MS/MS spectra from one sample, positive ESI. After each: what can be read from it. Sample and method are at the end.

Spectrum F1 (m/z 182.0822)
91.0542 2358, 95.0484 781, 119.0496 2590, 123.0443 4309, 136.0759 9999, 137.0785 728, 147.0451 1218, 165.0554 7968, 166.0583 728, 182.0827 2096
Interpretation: The ion is C9H12NO3+. RT 0.5 min.
Peaks: 91.0542: C7H7+ (C2H5NO3 lost) | 119.0496: C8H7O+ (CH5NO2 lost) | 123.0443: C7H7O2+ (C2H5NO lost) | 136.0759: C8H10NO+ (CH2O2 lost) | 147.0451: C9H7O2+ (H2O + NH3 lost) | 165.0554: C9H9O3+ (NH3 lost) | 182.0827: precursor

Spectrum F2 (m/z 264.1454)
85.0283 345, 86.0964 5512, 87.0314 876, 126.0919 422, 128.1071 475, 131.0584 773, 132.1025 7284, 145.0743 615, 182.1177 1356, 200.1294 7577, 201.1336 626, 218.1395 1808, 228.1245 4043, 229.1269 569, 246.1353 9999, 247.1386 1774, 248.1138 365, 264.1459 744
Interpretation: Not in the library, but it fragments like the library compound (CC(C)(C)C(N)C(=O)OCC(=O)C(O)C(O)C(O)CO) offset by -30.0106 = -CH2O. Ion C11H22NO6+, neutral C11H21NO6. The formula is firmer than the structure. RT 0.5 min.
Peaks: 85.0283: C4H5O2+ | 86.0964: C5H12N+ | 128.1071: C7H14NO+ | 132.1025: C6H14NO2+ | 182.1177: C10H16NO2+ (CH6O4 lost) | 200.1294: C10H18NO3+ (CH2O2 + H2O lost) | 218.1395: C10H20NO4+ (CH2O2 lost) | 228.1245: C11H18NO4+ (2 H2O lost) | 246.1353: C11H20NO5+ (H2O lost) | 264.1459: precursor

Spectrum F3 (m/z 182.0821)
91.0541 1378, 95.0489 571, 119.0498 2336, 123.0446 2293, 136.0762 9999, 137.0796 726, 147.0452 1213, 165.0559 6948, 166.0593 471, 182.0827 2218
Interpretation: C9H11NO3, seen as [M+H]+. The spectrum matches Tyrosine, NC(Cc1ccc(O)cc1)C(=O)O (MSI level 2). Isomers are not excluded. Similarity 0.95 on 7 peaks. RT 0.6 min.
Peaks: 91.0541: C7H7+ (C2H5NO3 lost) | 95.0489: C6H7O+ (C3H5NO2 lost) | 119.0498: C8H7O+ (CH5NO2 lost) | 123.0446: C7H7O2+ (C2H5NO lost) | 136.0762: C8H10NO+ (CH2O2 lost) | 147.0452: C9H7O2+ (H2O + NH3 lost) | 165.0559: C9H9O3+ (NH3 lost) | 182.0827: precursor

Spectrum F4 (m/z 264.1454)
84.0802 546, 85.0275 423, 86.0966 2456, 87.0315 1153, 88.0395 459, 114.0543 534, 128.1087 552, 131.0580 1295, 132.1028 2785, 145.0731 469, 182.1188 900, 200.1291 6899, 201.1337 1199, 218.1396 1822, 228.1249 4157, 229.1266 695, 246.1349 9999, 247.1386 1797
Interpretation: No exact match. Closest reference: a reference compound, CC(C)CC(NC(C=O)C(O)C(O)C(O)CO)C(=O)O ([M+H]+ 294.1547), shifted by -30.0106 (-CH2O). That gives C11H21NO6 ([M+H]+). The formula is firmer than the structure. RT 0.6 min.
Peaks: 86.0966: C5H12N+ | 88.0395: C3H6NO2+ | 114.0543: C5H8NO2+ | 132.1028: C6H14NO2+ | 182.1188: C10H16NO2+ (CH6O4 lost) | 200.1291: C10H18NO3+ (CH2O2 + H2O lost) | 218.1396: C10H20NO4+ (CH2O2 lost) | 228.1249: C11H18NO4+ (2 H2O lost) | 246.1349: C11H20NO5+ (H2O lost)

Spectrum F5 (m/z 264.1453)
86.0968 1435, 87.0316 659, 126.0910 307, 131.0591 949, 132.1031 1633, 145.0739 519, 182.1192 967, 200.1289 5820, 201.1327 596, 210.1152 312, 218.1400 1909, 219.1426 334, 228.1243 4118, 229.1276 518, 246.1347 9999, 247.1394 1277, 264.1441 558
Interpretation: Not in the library, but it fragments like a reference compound (CC(C)CC(NC(C=O)C(O)C(O)C(O)CO)C(=O)O) offset by -30.0106 = -CH2O. Formula C11H21NO6, [M+H]+. The formula is firmer than the structure. RT 0.6 min.
Peaks: 86.0968: C5H12N+ | 132.1031: C6H14NO2+ | 182.1192: C10H16NO2+ (CH6O4 lost) | 200.1289: C10H18NO3+ (CH2O2 + H2O lost) | 218.1400: C10H20NO4+ (CH2O2 lost) | 228.1243: C11H18NO4+ (2 H2O lost) | 246.1347: C11H20NO5+ (H2O lost) | 264.1441: precursor

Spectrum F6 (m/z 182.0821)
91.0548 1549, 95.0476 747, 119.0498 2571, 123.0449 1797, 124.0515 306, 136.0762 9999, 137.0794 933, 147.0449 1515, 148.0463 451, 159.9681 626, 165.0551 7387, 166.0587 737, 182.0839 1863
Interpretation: Tyrosine, C9H11NO3, [M+H]+, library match (level 2). SMILES NC(Cc1ccc(O)cc1)C(=O)O. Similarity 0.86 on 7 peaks. RT 0.6 min.
Peaks: 91.0548: C7H7+ (C2H5NO3 lost) | 119.0498: C8H7O+ (CH5NO2 lost) | 123.0449: C7H7O2+ (C2H5NO lost) | 136.0762: C8H10NO+ (CH2O2 lost) | 147.0449: C9H7O2+ (H2O + NH3 lost) | 165.0551: C9H9O3+ (NH3 lost) | 182.0839: precursor

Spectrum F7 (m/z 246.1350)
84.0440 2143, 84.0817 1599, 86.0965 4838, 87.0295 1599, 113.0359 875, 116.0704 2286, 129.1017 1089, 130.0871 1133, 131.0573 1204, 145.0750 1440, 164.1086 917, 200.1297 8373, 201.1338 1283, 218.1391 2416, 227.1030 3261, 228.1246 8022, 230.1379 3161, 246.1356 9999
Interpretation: Best ion formula, uncertain: C11H20NO5+. Class: Carboxylic acids and derivatives. RT 0.6 min.
Peaks: 84.0440: C4H6NO+ | 84.0817: C5H10N+ | 86.0965: C5H12N+ | 116.0704: C5H10NO2+ | 130.0871: C6H12NO2+ | 164.1086: C10H14NO+ (CH6O4 lost) | 200.1297: C10H18NO3+ (CH2O2 lost) | 218.1391: C10H20NO4+ (CO lost) | 228.1246: C11H18NO4+ (H2O lost) | 246.1356: precursor

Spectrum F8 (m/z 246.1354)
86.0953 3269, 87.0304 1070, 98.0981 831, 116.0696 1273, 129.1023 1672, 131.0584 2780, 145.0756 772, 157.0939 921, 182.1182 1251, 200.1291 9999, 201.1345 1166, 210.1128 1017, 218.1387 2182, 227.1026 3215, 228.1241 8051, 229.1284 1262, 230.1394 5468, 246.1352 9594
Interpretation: The ion is C11H20NO5+. RT 0.6 min.
Peaks: 182.1182: C10H16NO2+ (CH2O2 + H2O lost) | 200.1291: C10H18NO3+ (CH2O2 lost) | 210.1128: C11H16NO3+ (2 H2O lost) | 218.1387: C10H20NO4+ (CO lost) | 228.1241: C11H18NO4+ (H2O lost) | 246.1352: precursor

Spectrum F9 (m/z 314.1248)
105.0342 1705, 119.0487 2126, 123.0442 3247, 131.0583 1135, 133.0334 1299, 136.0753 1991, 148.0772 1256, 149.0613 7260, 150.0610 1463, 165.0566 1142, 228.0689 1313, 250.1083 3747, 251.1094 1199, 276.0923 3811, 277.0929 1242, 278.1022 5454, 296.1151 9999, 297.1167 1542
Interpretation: C14H20NO7+; most likely C14H19NO7 as [M+H]+. No structure assigned. RT 0.7 min.
Chance of each structure for C14H19NO7 [M+H]+: O=C(O)C(Cc1ccc(O)cc1)NCC1(O)OCC(O)C1O (in silico) (0.13) | O=C(O)C(Cc1ccc(O)cc1)NCC(=O)C(O)C(O)CO (in silico) (0.03) | something else (0.84)
Peaks: 105.0342: C7H5O+ | 119.0487: C8H7O+ | 123.0442: C7H7O2+ | 136.0753: C8H10NO+ | 148.0772: C9H10NO+ | 250.1083: C13H16NO4+ (CH2O2 + H2O lost) | 278.1022: C14H16NO5+ (2 H2O lost) | 296.1151: C14H18NO6+ (H2O lost)

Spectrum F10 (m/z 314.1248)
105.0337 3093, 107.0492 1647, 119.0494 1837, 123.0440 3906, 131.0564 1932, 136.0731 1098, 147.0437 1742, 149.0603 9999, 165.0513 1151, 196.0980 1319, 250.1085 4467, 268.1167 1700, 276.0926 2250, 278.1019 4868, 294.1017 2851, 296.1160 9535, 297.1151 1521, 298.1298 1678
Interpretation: C14H20NO7+; most likely C14H19NO7 as [M+H]+. No structure assigned. Class: Carboxylic acids and derivatives. RT 0.7 min.
Chance of each structure for C14H19NO7 [M+H]+: O=C(O)C(Cc1ccc(O)cc1)NCC1(O)OCC(O)C1O (in silico) (0.13) | O=C(O)C(Cc1ccc(O)cc1)NCC(=O)C(O)C(O)CO (in silico) (0.03) | something else (0.84)
Peaks: 105.0337: C7H5O+ | 107.0492: C7H7O+ | 119.0494: C8H7O+ | 123.0440: C7H7O2+ | 147.0437: C9H7O2+ | 149.0603: C9H9O2+ | 196.0980: C10H14NO3+ | 250.1085: C13H16NO4+ (CH2O2 + H2O lost) | 278.1019: C14H16NO5+ (2 H2O lost)

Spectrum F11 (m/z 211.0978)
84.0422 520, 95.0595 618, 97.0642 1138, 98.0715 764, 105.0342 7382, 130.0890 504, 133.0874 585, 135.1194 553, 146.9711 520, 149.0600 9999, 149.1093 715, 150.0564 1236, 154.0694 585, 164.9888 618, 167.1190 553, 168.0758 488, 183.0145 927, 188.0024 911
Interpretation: C11H15O4+; most likely C11H14O4 as [M+H]+. No structure assigned. RT 0.7 min.
Chance of each structure for C11H14O4 [M+H]+: 2-(2-Hydroxyethoxy)ethyl benzoate, O=C(OCCOCCO)c1ccccc1 (0.43) | 2-(methoxymethoxy)ethyl benzoate, COCOCCOC(=O)c1ccccc1 (0.06) | something else (0.51)
Peaks: 97.0642: C6H9O+ | 105.0342: C7H5O+ | 149.0600: C9H9O2+ (C2H6O2 lost)

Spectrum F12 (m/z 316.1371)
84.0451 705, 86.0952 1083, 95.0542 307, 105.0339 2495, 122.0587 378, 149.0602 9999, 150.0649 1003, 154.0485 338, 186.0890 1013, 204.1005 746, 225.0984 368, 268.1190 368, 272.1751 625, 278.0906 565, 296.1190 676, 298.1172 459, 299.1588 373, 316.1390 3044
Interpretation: No annotation. RT 0.8 min.

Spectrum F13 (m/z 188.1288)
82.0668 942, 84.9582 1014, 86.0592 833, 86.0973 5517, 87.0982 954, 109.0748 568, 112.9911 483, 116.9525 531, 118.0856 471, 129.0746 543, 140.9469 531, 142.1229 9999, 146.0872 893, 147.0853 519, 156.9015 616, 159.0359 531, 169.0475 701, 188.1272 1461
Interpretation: C9H18NO3+; most likely C9H17NO3 as [M+H]+. No structure assigned. RT 0.8 min.
Peaks: 86.0973: C5H12N+ | 142.1229: C8H16NO+ (CH2O2 lost) | 188.1272: precursor

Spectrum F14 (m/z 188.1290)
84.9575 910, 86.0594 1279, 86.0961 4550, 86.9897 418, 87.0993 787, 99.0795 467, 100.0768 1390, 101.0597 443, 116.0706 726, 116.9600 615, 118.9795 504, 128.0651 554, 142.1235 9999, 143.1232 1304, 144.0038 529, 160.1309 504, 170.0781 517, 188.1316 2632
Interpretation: C9H18NO3+; most likely C9H17NO3 as [M+H]+. No structure assigned. RT 0.8 min.
Peaks: 86.0594: C4H8NO+ | 86.0961: C5H12N+ | 100.0768: C5H10NO+ (C4H8O2 lost) | 101.0597: C5H9O2+ (C4H9NO lost) | 116.0706: C5H10NO2+ (C4H8O lost) | 142.1235: C8H16NO+ (CH2O2 lost)

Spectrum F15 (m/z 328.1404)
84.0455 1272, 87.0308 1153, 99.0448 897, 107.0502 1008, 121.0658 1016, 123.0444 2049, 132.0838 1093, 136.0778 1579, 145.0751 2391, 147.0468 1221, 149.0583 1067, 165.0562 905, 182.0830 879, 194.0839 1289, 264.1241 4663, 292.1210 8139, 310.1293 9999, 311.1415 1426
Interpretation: C15H22NO7+; most likely C15H21NO7 as [M+H]+. No structure assigned. RT 0.8 min.
Peaks: 84.0455: C4H6NO+ | 99.0448: C5H7O2+ | 107.0502: C7H7O+ | 121.0658: C8H9O+ | 123.0444: C7H7O2+ | 165.0562: C9H9O3+ | 182.0830: C9H12NO3+ | 264.1241: C14H18NO4+ (CH2O2 + H2O lost) | 310.1293: C15H20NO6+ (H2O lost)

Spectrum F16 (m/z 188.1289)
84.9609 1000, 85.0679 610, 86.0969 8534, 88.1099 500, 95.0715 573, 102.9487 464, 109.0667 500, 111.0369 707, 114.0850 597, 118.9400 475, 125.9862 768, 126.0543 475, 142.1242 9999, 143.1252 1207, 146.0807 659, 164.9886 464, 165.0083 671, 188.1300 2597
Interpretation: C9H18NO3+; most likely C9H17NO3 as [M+H]+. No structure assigned. RT 0.8 min.
Peaks: 86.0969: C5H12N+ | 142.1242: C8H16NO+ (CH2O2 lost) | 146.0807: C6H12NO3+ (C3H6 lost) | 188.1300: precursor

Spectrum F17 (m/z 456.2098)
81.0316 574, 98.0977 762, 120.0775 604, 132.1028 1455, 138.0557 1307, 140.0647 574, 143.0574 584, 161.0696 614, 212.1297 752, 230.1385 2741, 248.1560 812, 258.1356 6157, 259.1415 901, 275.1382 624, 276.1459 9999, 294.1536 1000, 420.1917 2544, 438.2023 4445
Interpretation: C18H34NO12+; most likely C18H33NO12 as [M+H]+. No structure assigned. RT 0.9 min.
Chance of each structure for C18H33NO12 [M+H]+: CC(C)CC(NCC1(O)OCC(O)C(OC2OC(CO)C(O)C(O)C2O)C1O)C(=O)O (0.22) | CC(C)CC(NCC1(O)OC(CO)C(OC2OC(CO)C(O)C(O)C2O)C1O)C(=O)O (0.13) | something else (0.65)
Peaks: 98.0977: C6H12N+ | 132.1028: C6H14NO2+ | 138.0557: C7H8NO2+ | 212.1297: C11H18NO3+ | 230.1385: C11H20NO4+ | 258.1356: C12H20NO5+ | 276.1459: C12H22NO6+

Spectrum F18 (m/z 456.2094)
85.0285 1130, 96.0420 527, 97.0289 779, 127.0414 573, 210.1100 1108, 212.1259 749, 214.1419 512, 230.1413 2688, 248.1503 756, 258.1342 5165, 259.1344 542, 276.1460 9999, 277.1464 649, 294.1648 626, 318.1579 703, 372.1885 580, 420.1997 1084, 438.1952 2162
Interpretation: C18H34NO12+; most likely C18H33NO12 as [M+H]+. No structure assigned. RT 0.9 min.
Chance of each structure for C18H33NO12 [M+H]+: CC(C)CC(NCC1(O)OCC(O)C(OC2OC(CO)C(O)C(O)C2O)C1O)C(=O)O (0.22) | CC(C)CC(NCC1(O)OC(CO)C(OC2OC(CO)C(O)C(O)C2O)C1O)C(=O)O (0.13) | something else (0.65)
Peaks: 85.0285: C4H5O2+ | 97.0289: C5H5O2+ | 248.1503: C11H22NO5+ | 258.1342: C12H20NO5+ | 259.1344: C16H19O3+ | 276.1460: C12H22NO6+ | 318.1579: C14H24NO7+ | 372.1885: C14H30NO10+ (C4H4O2 lost)

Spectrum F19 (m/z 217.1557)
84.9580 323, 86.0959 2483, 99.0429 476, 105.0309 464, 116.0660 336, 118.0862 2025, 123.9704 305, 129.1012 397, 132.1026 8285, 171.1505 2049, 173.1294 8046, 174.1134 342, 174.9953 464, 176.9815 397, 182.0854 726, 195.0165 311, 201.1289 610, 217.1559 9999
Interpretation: C10H21N2O3+; most likely C10H20N2O3 as [M+H]+. No structure assigned. Class: Carboxylic acids and derivatives. RT 1.0 min.
Peaks: 86.0959: C5H12N+ | 105.0309: C2H5N2O3+ | 118.0862: C5H12NO2+ (C5H9NO lost) | 132.1026: C6H14NO2+ (C4H7NO lost) | 171.1505: C9H19N2O+ (CH2O2 lost) | 173.1294: C8H17N2O2+ (C2H4O lost) | 174.1134: C8H16NO3+ (C2H5N lost) | 217.1559: precursor

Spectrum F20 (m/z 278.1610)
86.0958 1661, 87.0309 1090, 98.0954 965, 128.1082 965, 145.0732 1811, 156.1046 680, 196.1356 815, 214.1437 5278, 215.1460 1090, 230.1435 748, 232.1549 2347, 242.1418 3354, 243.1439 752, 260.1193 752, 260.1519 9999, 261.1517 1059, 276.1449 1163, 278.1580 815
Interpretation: C12H24NO6+; most likely C12H23NO6 as [M+H]+. No structure assigned. RT 1.1 min.
Peaks: 86.0958: C5H12N+ | 128.1082: C7H14NO+ | 214.1437: C11H20NO3+ (CH2O2 + H2O lost) | 232.1549: C11H22NO4+ (CH2O2 lost) | 260.1519: C12H22NO5+ (H2O lost) | 278.1580: precursor

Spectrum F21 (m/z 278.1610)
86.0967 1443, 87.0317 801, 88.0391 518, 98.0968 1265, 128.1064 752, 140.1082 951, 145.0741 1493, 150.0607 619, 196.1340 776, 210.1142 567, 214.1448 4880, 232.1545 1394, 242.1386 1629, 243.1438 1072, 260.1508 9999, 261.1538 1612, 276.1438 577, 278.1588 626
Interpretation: C12H24NO6+; most likely C12H23NO6 as [M+H]+. No structure assigned. RT 1.1 min.
Peaks: 86.0967: C5H12N+ | 88.0391: C3H6NO2+ | 98.0968: C6H12N+ | 128.1064: C7H14NO+ | 140.1082: C8H14NO+ | 196.1340: C11H18NO2+ (CH6O4 lost) | 210.1142: C11H16NO3+ (CH8O3 lost) | 214.1448: C11H20NO3+ (CH2O2 + H2O lost) | 232.1545: C11H22NO4+ (CH2O2 lost) | 242.1386: C12H20NO4+ (2 H2O lost) | 260.1508: C12H22NO5+ (H2O lost) | 278.1588: precursor

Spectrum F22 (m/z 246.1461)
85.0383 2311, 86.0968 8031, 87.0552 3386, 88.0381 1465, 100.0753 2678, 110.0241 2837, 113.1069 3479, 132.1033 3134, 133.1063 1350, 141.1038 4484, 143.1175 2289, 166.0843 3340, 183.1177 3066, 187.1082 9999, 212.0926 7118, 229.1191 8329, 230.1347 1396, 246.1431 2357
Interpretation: C10H20N3O4+; most likely C10H19N3O4 as [M+H]+. No structure assigned. Class: Carboxylic acids and derivatives. RT 1.2 min.
Chance of each structure for C10H19N3O4 [M+H]+: Asn-Leu, CC(C)CC(NC(=O)C(N)CC(N)=O)C(=O)O (0.21) | Asparaginyl-Isoleucine, CCC(C)C(NC(=O)C(N)CC(N)=O)C(=O)O (0.13) | something else (0.66)
Peaks: 86.0968: C5H12N+ | 87.0552: C3H7N2O+ | 100.0753: C5H10NO+ | 110.0241: C5H4NO2+ | 113.1069: C6H13N2+ | 132.1033: C6H14NO2+ | 141.1038: C7H13N2O+ | 143.1175: C7H15N2O+ | 187.1082: C8H15N2O3+ (C2H5NO lost) | 229.1191: C10H17N2O4+ (NH3 lost) | 246.1431: precursor

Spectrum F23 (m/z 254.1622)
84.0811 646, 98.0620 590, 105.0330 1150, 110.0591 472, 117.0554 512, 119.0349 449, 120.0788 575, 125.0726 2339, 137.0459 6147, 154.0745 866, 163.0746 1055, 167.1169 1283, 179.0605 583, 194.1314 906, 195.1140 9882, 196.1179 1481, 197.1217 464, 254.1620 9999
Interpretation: C11H20N5O2+; most likely C11H19N5O2 as [M+H]+. No structure assigned. RT 1.3 min.
Chance of each structure for C11H19N5O2 [M+H]+: Verpacamide A, NC(N)=NCCCC1NC(=O)C2CCCN2C1=O (0.51) | something else (0.49)
Peaks: 84.0811: C5H10N+ | 105.0330: C7H5O+ | 119.0349: C5H3N4+ | 137.0459: C5H5N4O+ | 163.0746: C8H9N3O+• | 167.1169: C7H13N5+• | 195.1140: C10H15N2O2+ (CH5N3 lost) | 254.1620: precursor

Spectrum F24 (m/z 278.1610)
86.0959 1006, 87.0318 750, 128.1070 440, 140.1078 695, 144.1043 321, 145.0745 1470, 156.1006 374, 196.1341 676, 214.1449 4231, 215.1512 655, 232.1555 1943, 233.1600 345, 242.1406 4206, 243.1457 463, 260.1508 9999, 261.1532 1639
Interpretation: C12H24NO6+; most likely C12H23NO6 as [M+H]+. No structure assigned. RT 1.3 min.
Peaks: 86.0959: C5H12N+ | 128.1070: C7H14NO+ | 140.1078: C8H14NO+ | 196.1341: C11H18NO2+ (CH6O4 lost) | 214.1449: C11H20NO3+ (CH2O2 + H2O lost) | 232.1555: C11H22NO4+ (CH2O2 lost) | 242.1406: C12H20NO4+ (2 H2O lost) | 260.1508: C12H22NO5+ (H2O lost)

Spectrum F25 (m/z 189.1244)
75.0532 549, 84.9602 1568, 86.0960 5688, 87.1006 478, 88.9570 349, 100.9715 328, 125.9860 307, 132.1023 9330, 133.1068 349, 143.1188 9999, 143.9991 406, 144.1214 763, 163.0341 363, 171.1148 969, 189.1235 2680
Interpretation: Putatively Gly-Leu (C8H16N2O3, [M+H]+): CC(C)CC(NC(=O)CN)C(=O)O Alternative with the same formula: Gly-Ile (CCC(C)C(N=C(O)CN)C(=O)O). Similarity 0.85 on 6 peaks. RT 1.3 min.
Peaks: 86.0960: C5H12N+ | 132.1023: C6H14NO2+ (C2H3NO lost) | 143.1188: C7H15N2O+ (CH2O2 lost) | 189.1235: precursor

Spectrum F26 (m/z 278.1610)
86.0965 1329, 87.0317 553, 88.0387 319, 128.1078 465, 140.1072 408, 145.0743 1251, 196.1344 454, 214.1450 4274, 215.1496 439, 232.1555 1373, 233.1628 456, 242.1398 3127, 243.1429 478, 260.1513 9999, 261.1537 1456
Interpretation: C12H24NO6+; most likely C12H23NO6 as [M+H]+. No structure assigned. RT 1.3 min.
Peaks: 86.0965: C5H12N+ | 128.1078: C7H14NO+ | 140.1072: C8H14NO+ | 196.1344: C11H18NO2+ (CH6O4 lost) | 214.1450: C11H20NO3+ (CH2O2 + H2O lost) | 232.1555: C11H22NO4+ (CH2O2 lost) | 242.1398: C12H20NO4+ (2 H2O lost) | 260.1513: C12H22NO5+ (H2O lost)

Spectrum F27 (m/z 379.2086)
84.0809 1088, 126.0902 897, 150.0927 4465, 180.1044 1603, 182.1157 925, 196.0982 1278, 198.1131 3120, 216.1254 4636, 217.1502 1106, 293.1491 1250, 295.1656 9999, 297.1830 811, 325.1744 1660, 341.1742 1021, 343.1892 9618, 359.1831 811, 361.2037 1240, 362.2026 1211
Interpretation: C16H31N2O8+; most likely C16H30N2O8 as [M+H]+. No structure assigned. RT 1.3 min.
Chance of each structure for C16H30N2O8 [M+H]+: CC(C)C(NC(=O)C(NCC(=O)C(O)C(O)C(O)CO)C(C)C)C(=O)O (in silico) (0.15) | CC(C)C(NC(=O)C(NCC1(O)OCC(O)C(O)C1O)C(C)C)C(=O)O (in silico) (0.04) | something else (0.81)
Peaks: 84.0809: C5H10N+ | 150.0927: C9H12NO+ | 196.0982: C10H14NO3+ | 198.1131: C10H16NO3+ | 216.1254: C13H16N2O+• | 293.1491: C15H21N2O4+ (CH10O4 lost) | 295.1656: C15H23N2O4+ (CH8O4 lost) | 297.1830: C15H25N2O4+ (CH6O4 lost) | 343.1892: C16H27N2O6+ (2 H2O lost)

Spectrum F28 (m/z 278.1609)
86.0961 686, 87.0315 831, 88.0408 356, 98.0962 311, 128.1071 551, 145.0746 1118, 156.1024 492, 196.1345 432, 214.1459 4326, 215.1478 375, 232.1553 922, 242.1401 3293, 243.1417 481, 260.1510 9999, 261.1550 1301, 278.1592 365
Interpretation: C12H24NO6+; most likely C12H23NO6 as [M+H]+. No structure assigned. RT 1.3 min.
Peaks: 86.0961: C5H12N+ | 128.1071: C7H14NO+ | 156.1024: C8H14NO2+ | 196.1345: C11H18NO2+ (CH6O4 lost) | 214.1459: C11H20NO3+ (CH2O2 + H2O lost) | 232.1553: C11H22NO4+ (CH2O2 lost) | 242.1401: C12H20NO4+ (2 H2O lost) | 260.1510: C12H22NO5+ (H2O lost)

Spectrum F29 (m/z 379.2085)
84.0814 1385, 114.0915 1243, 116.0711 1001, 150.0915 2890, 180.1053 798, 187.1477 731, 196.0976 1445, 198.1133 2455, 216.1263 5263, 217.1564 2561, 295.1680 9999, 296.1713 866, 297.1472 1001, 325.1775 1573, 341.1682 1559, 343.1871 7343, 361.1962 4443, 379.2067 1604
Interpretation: C16H31N2O8+; most likely C16H30N2O8 as [M+H]+. No structure assigned. RT 1.3 min.
Chance of each structure for C16H30N2O8 [M+H]+: CC(C)C(NC(=O)C(NCC(=O)C(O)C(O)C(O)CO)C(C)C)C(=O)O (in silico) (0.15) | CC(C)C(NC(=O)C(NCC1(O)OCC(O)C(O)C1O)C(C)C)C(=O)O (in silico) (0.04) | something else (0.81)
Peaks: 84.0814: C5H10N+ | 114.0915: C6H12NO+ | 116.0711: C5H10NO2+ | 150.0915: C9H12NO+ | 187.1477: C14H19+ | 196.0976: C10H14NO3+ | 198.1133: C10H16NO3+ | 216.1263: C13H16N2O+• | 217.1564: C10H21N2O3+ | 295.1680: C15H23N2O4+ (CH8O4 lost) | 297.1472: C14H21N2O5+ (C2H10O3 lost) | 325.1775: C16H25N2O5+ (3 H2O lost) | 343.1871: C16H27N2O6+ (2 H2O lost) | 361.1962: C16H29N2O7+ (H2O lost) | 379.2067: precursor

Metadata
Organism or sample type: Homo sapiens
MS platform: maXis
Preparation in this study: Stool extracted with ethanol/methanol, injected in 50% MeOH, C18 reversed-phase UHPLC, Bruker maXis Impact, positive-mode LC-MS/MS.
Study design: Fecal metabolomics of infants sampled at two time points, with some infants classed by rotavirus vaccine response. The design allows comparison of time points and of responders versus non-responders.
Sample: recent antibiotic use: Never; clinical group: rotavirus vaccine responder; extract: ethanol extraction; material: stool
Dataset: CMI - UVA Fecal Metabolomics 10.11.2018
